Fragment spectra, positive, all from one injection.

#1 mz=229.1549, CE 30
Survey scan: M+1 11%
[58.065,101] "C3H8N+", [60.081,261] "C3H10N+", [70.065,452] "C4H8N+", [114.055,65] "C5H8NO2+", [124.076,120] "C7H10NO+", [142.086,870] "C7H12NO2+"
[170.081,80] "C8H12NO3+", [229.155,9999] "C11H21N2O3+ (precursor)"
Ion formula C11H21N2O3+; adduct and structure open. Class: Carboxylic acids and derivatives. May be an in-source fragment. It comes off at 80 s.

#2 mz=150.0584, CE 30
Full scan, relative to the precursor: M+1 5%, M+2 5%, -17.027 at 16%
[56.050,8769] "C3H6N+", [61.011,2727] "C2H5S+", [74.060,627] "C3H8NO+", [87.027,675] "C4H7S+", [94.065,384], [102.055,2431] "C4H8NO2+"
[104.053,9999] "C4H10NS+", [133.032,7280] "C5H9O2S+", [150.056,3120]
Putatively Methionine (C5H11NO2S, [M+H]+): CSCCC(N)C(=O)O. (Carboxylic acids and derivatives). It comes off at 80 s.

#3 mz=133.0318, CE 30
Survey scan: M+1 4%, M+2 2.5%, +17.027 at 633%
[58.995,610] "C2H3S+", [61.011,6000] "C2H5S+", [74.990,492] "C2H3OS+", [75.026,519] "C3H7S+", [85.011,543] "C4H5S+", [85.029,1214] "C4H5O2+"
[87.027,9999] "C4H7S+", [105.001,672] "C3H5O2S+", [105.037,598] "C4H9OS+", [133.032,5688] "C5H9O2S+ (precursor)"
Ion formula C5H9O2S+; adduct and structure open. Class: Lactones. It comes off at 80 s.

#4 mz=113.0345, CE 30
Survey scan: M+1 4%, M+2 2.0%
[70.029,2915] "C3H4NO+", [71.069,108], [72.937,210], [90.948,103], [95.024,268] "C4H3N2O+", [96.008,1780] "C4H2NO2+"
[113.034,9999] "C4H5N2O2+ (precursor)"
Level 2: Uracil | C4H4N2O2 | [M+H]+ | O=c1cc[nH]c(=O)[nH]1. Class: Organoheterocyclic compounds > Diazines. It comes off at 80 s.

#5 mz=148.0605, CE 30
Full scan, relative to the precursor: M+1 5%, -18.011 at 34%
[74.006,855], [74.024,879], [84.045,9999] "C4H6NO+", [85.085,341], [88.040,898], [102.055,3835] "C4H8NO2+"
[120.011,723], [130.050,3132] "C5H8NO3+", [148.061,1090] "C5H10NO4+ (precursor)"
Neutral formula C5H9NO4 ([M+H]+); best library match glutamic acid, SMILES NC(CCC(=O)O)C(=O)O. (Organic acids and derivatives / Carboxylic acids and derivatives). It comes off at 81 s.

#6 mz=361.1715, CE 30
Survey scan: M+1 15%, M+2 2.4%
[70.065,311] "C4H8N+", [116.071,378] "C5H10NO2+", [158.081,531] "C7H12NO3+", [168.077,164] "C7H10N3O2+", [186.087,264] "C7H12N3O3+", [204.098,1286] "C7H14N3O4+"
[256.129,983] "C11H18N3O4+", [319.161,365] "C12H23N4O6+", [343.161,226] "C14H23N4O6+", [361.172,9999] "C14H25N4O7+ (precursor)"
Likely formula C14H24N4O7 ([M+H]+, ion C14H25N4O7+). Class: Carboxylic acids and derivatives. It comes off at 81 s.
Ranked candidates for C14H24N4O7 [M+H]+: CC(=O)NC(CCCN=C1NC(=O)C(CC(O)C(O)CO)N1)C(=O)O (in silico): 0.13; CC(=O)NC(CCCN=C1NC(C)(O)C(O)C(C)(C(=O)O)N1)C(=O)O: 0.07; something else: 0.80

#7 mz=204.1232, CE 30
[56.050,2401] "C3H6N+", [84.045,3571] "C4H6NO+", [84.081,3210] "C5H10N+", [85.029,5912] "C4H5O2+", [87.044,2325] "C4H7O2+", [126.055,5146] "C6H8NO2+"
[129.102,2473], [138.055,4238] "C7H8NO2+", [144.066,4741] "C6H10NO3+", [204.123,9999] "C9H18NO4+ (precursor)"
Ion formula C9H18NO4+; adduct and structure open. It comes off at 82 s.

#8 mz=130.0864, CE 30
[70.065,9560] "C4H8N+", [84.045,919] "C4H6NO+", [84.081,9999] "C5H10N+", [86.097,390], [96.045,320], [112.087,2291]
[130.086,4477] "C6H12NO2+ (precursor)"
Likely formula C6H11NO2 ([M+H]+, ion C6H12NO2+). Class: Carboxylic acids and derivatives. It comes off at 82 s.
Ranked candidates for C6H11NO2 [M+H]+: Pipecolic acid, O=C(O)C1CCCCN1: 0.29; something else: 0.71

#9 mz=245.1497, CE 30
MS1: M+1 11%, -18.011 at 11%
[70.029,315] "C3H4NO+", [70.065,783] "C4H8N+", [72.081,442] "C4H10N+", [84.045,557] "C4H6NO+", [84.081,981] "C5H10N+", [100.076,354] "C5H10NO+"
[102.055,613] "C4H8NO2+", [113.034,316] "C4H5N2O2+", [217.082,461], [245.150,9999] "C11H21N2O4+ (precursor)"
Ion formula C11H21N2O4+; adduct and structure open. Class: Carboxylic acids and derivatives. It comes off at 83 s.

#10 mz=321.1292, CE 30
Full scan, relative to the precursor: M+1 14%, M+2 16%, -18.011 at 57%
[84.081,7812] "C5H10N+", [130.086,2478] "C6H12NO2+", [147.113,3073] "C6H15N2O2+", [168.102,856] "C9H14NO2+", [194.081,389] "C10H12NO3+", [211.108,356] "C10H15N2O3+"
[257.113,1783] "C11H17N2O5+", [258.097,2068] "C11H16NO6+", [303.119,2081] "C12H19N2O7+", [321.129,9999] "C12H21N2O8+ (precursor)"
Likely formula C12H20N2O8 ([M+H]+, ion C12H21N2O8+). Class: Carboxylic acids and derivatives. It comes off at 83 s.
Ranked candidates for C12H20N2O8 [M+H]+: NC(CCCCNC(=O)C(O)(CC(=O)O)CC(=O)O)C(=O)O: 0.16; NCCCCC(NC(=O)C(O)(CC(=O)O)CC(=O)O)C(=O)O (in silico): 0.03; NCCCCC(N)C(=O)OC(=O)CC(O)(CC(=O)O)C(=O)O: 0.03; NC(CCCCNC(=O)CC(O)(CC(=O)O)C(=O)O)C(=O)O (in silico): 0.03; something else: 0.75

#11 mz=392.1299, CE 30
[70.065,5502] "C4H8N+", [84.045,4514] "C4H6NO+", [84.081,9999] "C5H10N+", [102.055,6078] "C4H8NO2+", [110.071,2790] "C5H8N3+", [130.050,3169] "C5H8NO3+"
[148.060,4897] "C5H10NO4+", [156.077,2627] "C6H10N3O2+", [175.123,2448] "C11H15N2+", [245.077,4914] "C9H13N2O6+"
Tentative composition C14H22N3O10+. It comes off at 84 s.
Ranked candidates for C14H21N3O10 [M+H]+: Glu-Asp-Glu, NC(CCC(=O)O)C(=O)NC(CC(=O)O)C(=O)NC(CCC(=O)O)C(=O)O: 0.19; Asp-Glu-Glu, NC(CC(=O)O)C(=O)NC(CCC(=O)O)C(=O)NC(CCC(=O)O)C(=O)O: 0.16; Glu-Glu-Asp, NC(CCC(=O)O)C(=O)NC(CCC(=O)O)C(=O)NC(CC(=O)O)C(=O)O: 0.12; something else: 0.53

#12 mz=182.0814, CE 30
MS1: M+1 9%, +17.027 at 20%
[84.081,485] "C5H10N+", [86.097,396], [87.044,9052] "C4H7O2+", [96.045,9999] "C5H6NO+", [154.072,374], [182.081,8544] "C9H12NO3+ (precursor)"
Ion formula C9H12NO3+; adduct and structure open. It comes off at 84 s.
Ranked candidates for C9H11NO3 [M+H]+: 4-(4-oxo-1-pyridinyl)butanoic acid, O=C(O)CCCn1ccc(=O)cc1: 0.37; O=C([O-])CCC[n+]1cccc(O)c1 (in silico): 0.03; something else: 0.60

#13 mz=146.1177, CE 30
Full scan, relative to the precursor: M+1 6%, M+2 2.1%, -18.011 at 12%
[90.092,462] "C4H12NO+", [100.112,9999] "C6H14N+", [104.071,1230] "C4H10NO2+", [146.118,3850] "C7H16NO2+ (precursor)"
Ion formula C7H16NO2+; adduct and structure open. Class: Carboxylic acids and derivatives. It comes off at 85 s.

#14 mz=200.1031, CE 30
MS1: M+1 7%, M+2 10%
[70.065,320] "C4H8N+", [84.045,755] "C4H6NO+", [84.081,545] "C5H10N+", [87.045,1042] "C4H7O2+", [114.066,705] "C4H8N3O+", [154.098,4492] "C7H12N3O+"
[156.077,320] "C6H10N3O2+", [182.045,521], [182.093,4523] "C8H12N3O2+", [200.103,9999] "C8H14N3O3+ (precursor)"
Ion formula C8H14N3O3+; adduct and structure open. It comes off at 87 s.

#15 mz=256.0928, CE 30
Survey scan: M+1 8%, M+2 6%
[70.065,191], [84.081,279] "C5H10N+", [155.082,172], [196.072,5371] "C8H10N3O3+", [239.139,497], [256.093,9999] "C10H14N3O5+ (precursor)"
Ion formula C10H14N3O5+; adduct and structure open. It comes off at 88 s.

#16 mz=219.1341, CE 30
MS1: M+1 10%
[69.070,380], [86.097,9999] "C5H12N+", [219.134,793] "C9H19N2O4+ (precursor)"
Likely formula C9H18N2O4 ([M+H]+, ion C9H19N2O4+). Class: Carboxylic acids and derivatives. It comes off at 88 s.
Ranked candidates for C9H18N2O4 [M+H]+: isoleucylserine, CCC(C)C(N)C(=O)NC(CO)C(=O)O: 0.19; something else: 0.81

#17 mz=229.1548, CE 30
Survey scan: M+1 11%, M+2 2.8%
[58.065,127] "C3H8N+", [60.081,259] "C3H10N+", [70.065,415] "C4H8N+", [72.081,60] "C4H10N+", [114.055,58] "C5H8NO2+", [124.076,115] "C7H10NO+"
[142.086,951] "C7H12NO2+", [170.082,88] "C8H12NO3+", [229.155,9999] "C11H21N2O3+ (precursor)"
Ion formula C11H21N2O3+; adduct and structure open. Class: Carboxylic acids and derivatives. It comes off at 89 s.

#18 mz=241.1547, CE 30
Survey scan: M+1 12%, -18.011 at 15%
[58.065,124] "C3H8N+", [84.081,118] "C5H10N+", [128.107,90] "C7H14NO+", [196.096,134] "C10H14NO3+", [241.155,9999] "C12H21N2O3+ (precursor)"
Ion formula C12H21N2O3+; adduct and structure open. Class: Carboxylic acids and derivatives. It comes off at 90 s.
Ranked candidates: N,N-dimethyl-prolyl-proline, C[N+]1(C)CCCC1C(=O)N1CCCC1C(=O)O as [M]+: 0.30; CN(C)CCC=CC(=O)N1CCCC1C(=O)O as [M+H]+ (in silico): 0.03; something else: 0.67

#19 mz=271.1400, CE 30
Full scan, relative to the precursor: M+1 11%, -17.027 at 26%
[70.065,1207] "C4H8N+", [84.081,629] "C5H10N+", [110.071,476] "C5H8N3+", [114.066,575] "C4H8N3O+", [116.071,942] "C5H10NO2+", [166.098,2783] "C8H12N3O+"
[225.100,530], [229.130,1617] "C9H17N4O3+", [253.128,638], [271.140,9999] "C11H19N4O4+ (precursor)"
Ion formula C11H19N4O4+; adduct and structure open. Class: Carboxylic acids and derivatives. It comes off at 90 s.

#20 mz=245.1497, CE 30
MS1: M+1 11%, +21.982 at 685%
[58.065,190] "C3H8N+", [60.081,265] "C3H10N+", [70.065,549] "C4H8N+", [84.081,158] "C5H10N+", [100.076,359] "C5H10NO+", [116.071,325] "C5H10NO2+"
[140.071,229] "C7H10NO2+", [158.081,295] "C7H12NO3+", [227.102,264], [245.149,9999] "C11H21N2O4+ (precursor)"
Ion formula C11H21N2O4+; adduct and structure open. Class: Carboxylic acids and derivatives. It comes off at 91 s.

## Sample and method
MS platform: Thermo Q Exactive Orbitrap
Run type: pooled QC
This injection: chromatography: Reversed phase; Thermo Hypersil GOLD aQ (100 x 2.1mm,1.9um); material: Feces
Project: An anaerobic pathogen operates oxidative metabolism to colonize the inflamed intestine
